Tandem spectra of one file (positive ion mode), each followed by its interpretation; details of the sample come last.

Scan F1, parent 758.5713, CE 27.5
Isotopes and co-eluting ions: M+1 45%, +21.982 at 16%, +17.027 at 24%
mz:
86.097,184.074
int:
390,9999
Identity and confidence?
Lipid PC 34:2 (C42H80NO8P, [M+H]+); chains and positions are not fixed. Observed at 12.3 min.
Assigned peaks: 184.074: C5H15NO4P+

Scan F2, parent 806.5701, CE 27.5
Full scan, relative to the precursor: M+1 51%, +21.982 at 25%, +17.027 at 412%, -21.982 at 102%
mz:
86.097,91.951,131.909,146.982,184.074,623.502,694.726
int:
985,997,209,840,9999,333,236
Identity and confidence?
Lipid PC 38:6 (C46H80NO8P, [M+H]+); chains and positions are not fixed. Observed at 12.3 min.
Assigned peaks: 86.097: C5H12N+; 184.074: C5H15NO4P+

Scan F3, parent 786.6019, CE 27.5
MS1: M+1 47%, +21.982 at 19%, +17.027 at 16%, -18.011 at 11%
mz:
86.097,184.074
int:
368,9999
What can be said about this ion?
Composition C44H85NO8P+; not identified further. Likely class: Glycerophospholipids. Observed at 12.5 min.
Assigned peaks: 184.074: C5H15NO4P+

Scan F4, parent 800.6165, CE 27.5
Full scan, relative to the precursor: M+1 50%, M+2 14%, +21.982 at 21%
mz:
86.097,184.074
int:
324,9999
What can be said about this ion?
C45H87NO8P+; most likely C45H86NO8P as [M+H]+. No structure assigned. Likely class: Glycerophospholipids. Observed at 12.5 min.
Assigned peaks: 184.074: C5H15NO4P+

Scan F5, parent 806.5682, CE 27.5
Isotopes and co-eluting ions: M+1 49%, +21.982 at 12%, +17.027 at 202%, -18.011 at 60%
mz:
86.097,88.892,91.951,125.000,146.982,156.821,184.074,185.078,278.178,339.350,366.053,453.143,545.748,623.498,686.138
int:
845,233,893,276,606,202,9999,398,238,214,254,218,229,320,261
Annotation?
Lipid PC 38:6 (C46H80NO8P, [M+H]+); chains and positions are not fixed. Observed at 12.7 min.
Assigned peaks: 86.097: C5H12N+; 184.074: C5H15NO4P+

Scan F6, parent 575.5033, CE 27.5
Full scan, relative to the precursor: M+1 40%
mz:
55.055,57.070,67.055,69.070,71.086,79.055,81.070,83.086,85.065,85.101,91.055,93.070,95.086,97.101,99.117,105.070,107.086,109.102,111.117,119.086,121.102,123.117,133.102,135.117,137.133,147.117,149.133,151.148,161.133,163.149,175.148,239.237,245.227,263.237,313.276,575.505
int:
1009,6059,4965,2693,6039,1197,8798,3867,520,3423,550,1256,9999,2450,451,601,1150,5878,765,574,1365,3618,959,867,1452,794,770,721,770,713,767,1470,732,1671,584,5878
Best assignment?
C37H67O4+; most likely C37H68O5 as [M+H-H2O]+. No structure assigned. Likely class: Glycerolipids. Observed at 12.8 min.
Assigned peaks: 55.055: C4H7+; 57.070: C4H9+; 67.055: C5H7+; 69.070: C5H9+; 71.086: C5H11+; 79.055: C6H7+; 81.070: C6H9+; 83.086: C6H11+; 85.065: C5H9O+; 85.101: C6H13+; 91.055: C7H7+; 93.070: C7H9+; 95.086: C7H11+; 97.101: C7H13+; 99.117: C7H15+; 105.070: C8H9+; 107.086: C8H11+; 109.102: C8H13+; 111.117: C8H15+; 119.086: C9H11+; 121.102: C9H13+; 123.117: C9H15+; 133.102: C10H13+; 135.117: C10H15+; 137.133: C10H17+; 147.117: C11H15+; 149.133: C11H17+; 151.148: C11H19+; 161.133: C12H17+; 163.149: C12H19+; 175.148: C13H19+; 239.237: C16H31O+; 245.227: C18H29+; 263.237: C18H31O+; 313.276: C19H37O3+; 575.505: precursor

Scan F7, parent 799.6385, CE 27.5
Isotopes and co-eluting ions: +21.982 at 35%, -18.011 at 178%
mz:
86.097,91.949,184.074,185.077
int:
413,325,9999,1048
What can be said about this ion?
Not annotated. Observed at 12.9 min.

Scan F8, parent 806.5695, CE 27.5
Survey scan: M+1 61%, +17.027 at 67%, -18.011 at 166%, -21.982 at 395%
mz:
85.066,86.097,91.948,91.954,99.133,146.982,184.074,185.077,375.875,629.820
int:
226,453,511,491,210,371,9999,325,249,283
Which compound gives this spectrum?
Lipid PC 38:6 (C46H80NO8P, [M+H]+); chains and positions are not fixed. Observed at 13.1 min.
Assigned peaks: 86.097: C5H12N+; 184.074: C5H15NO4P+

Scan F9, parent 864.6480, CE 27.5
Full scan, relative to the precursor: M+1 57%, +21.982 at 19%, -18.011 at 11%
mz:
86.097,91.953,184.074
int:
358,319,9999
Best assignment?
PC 42:5, C50H90NO8P, [M+H]+; phosphatidylcholine by its class-specific fragments. Observed at 13.2 min.
Assigned peaks: 184.074: C5H15NO4P+

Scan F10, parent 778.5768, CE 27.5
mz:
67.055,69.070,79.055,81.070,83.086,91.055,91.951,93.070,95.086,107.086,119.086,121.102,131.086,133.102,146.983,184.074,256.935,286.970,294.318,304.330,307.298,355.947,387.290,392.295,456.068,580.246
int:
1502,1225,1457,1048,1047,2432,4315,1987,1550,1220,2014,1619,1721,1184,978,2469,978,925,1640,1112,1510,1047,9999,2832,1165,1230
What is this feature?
Composition C45H81NO7P+; not identified further. Likely class: Glycerophospholipids. Observed at 13.2 min.
Assigned peaks: 67.055: C5H7+; 69.070: C5H9+; 79.055: C6H7+; 81.070: C6H9+; 83.086: C6H11+; 91.055: C7H7+; 93.070: C7H9+; 95.086: C7H11+; 107.086: C8H11+; 119.086: C9H11+; 121.102: C9H13+; 131.086: C10H11+; 133.102: C10H13+; 184.074: C5H15NO4P+; 294.318: C20H40N+; 307.298: C21H39O+; 387.290: C25H39O3+

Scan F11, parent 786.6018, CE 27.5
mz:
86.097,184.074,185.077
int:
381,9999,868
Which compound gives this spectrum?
Composition C44H85NO8P+; not identified further. Likely class: Glycerophospholipids. Observed at 13.3 min.
Assigned peaks: 184.074: C5H15NO4P+

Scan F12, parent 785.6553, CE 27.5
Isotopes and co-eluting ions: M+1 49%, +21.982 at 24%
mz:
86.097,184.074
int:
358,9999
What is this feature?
Lipid SM 40:2;O2 (C45H89N2O6P, [M+H]+); chains and positions are not fixed. Observed at 13.4 min.
Assigned peaks: 184.074: C5H15NO4P+

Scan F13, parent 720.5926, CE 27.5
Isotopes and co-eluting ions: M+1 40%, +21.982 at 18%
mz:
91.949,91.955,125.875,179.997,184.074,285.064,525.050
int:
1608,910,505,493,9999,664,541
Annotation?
[M+H]+ of PC O-32:0, C40H82NO7P (rule-based lipid annotation). Observed at 13.5 min.
Assigned peaks: 184.074: C5H15NO4P+

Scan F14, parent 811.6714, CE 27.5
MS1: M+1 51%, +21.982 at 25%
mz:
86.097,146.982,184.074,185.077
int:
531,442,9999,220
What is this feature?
Lipid SM 42:3;O2 (C47H91N2O6P, [M+H]+); chains and positions are not fixed. Observed at 13.6 min.
Assigned peaks: 86.097: C5H12N+; 184.074: C5H15NO4P+

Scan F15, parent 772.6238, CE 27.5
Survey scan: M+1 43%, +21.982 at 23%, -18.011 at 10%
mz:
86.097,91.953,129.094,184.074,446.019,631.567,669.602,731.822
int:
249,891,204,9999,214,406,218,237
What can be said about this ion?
Lipid: PC O-36:2 (C44H86NO7P, [M+H]+). Sum composition; the individual chains are not resolved. Observed at 13.7 min.
Assigned peaks: 184.074: C5H15NO4P+; 631.567: C41H75O4+

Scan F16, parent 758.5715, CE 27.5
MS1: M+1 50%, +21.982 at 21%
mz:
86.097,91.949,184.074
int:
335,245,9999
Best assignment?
Level 3: PC 34:2 | C42H80NO8P | [M+H]+. Sum composition; the individual chains are not resolved. Observed at 13.8 min.
Assigned peaks: 184.074: C5H15NO4P+

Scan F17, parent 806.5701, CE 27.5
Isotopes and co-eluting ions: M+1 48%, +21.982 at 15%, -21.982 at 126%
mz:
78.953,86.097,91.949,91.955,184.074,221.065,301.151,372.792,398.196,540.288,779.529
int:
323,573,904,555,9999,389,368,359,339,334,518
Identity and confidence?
Fragments are those of a phosphatidylcholine. Mass fits PC 38:6, C46H80NO8P, as [M+H]+. Observed at 13.9 min.
Assigned peaks: 86.097: C5H12N+; 184.074: C5H15NO4P+

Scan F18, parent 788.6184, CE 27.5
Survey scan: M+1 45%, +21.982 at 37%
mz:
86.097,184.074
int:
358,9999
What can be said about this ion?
C44H87NO8P+; most likely C44H86NO8P as [M+H]+. No structure assigned. Likely class: Glycerophospholipids. Observed at 14.0 min.
Assigned peaks: 184.074: C5H15NO4P+

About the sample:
Species: Mus musculus
Mass spectrometer: Thermo Q Exactive Orbitrap
This injection: treatment: vehicle; medium: control diet; material: blood plasma; chromatography: Reversed phase; Thermo Acclaim C30 (150 x 2.1mm,3um); sample source: Plasma
Dataset: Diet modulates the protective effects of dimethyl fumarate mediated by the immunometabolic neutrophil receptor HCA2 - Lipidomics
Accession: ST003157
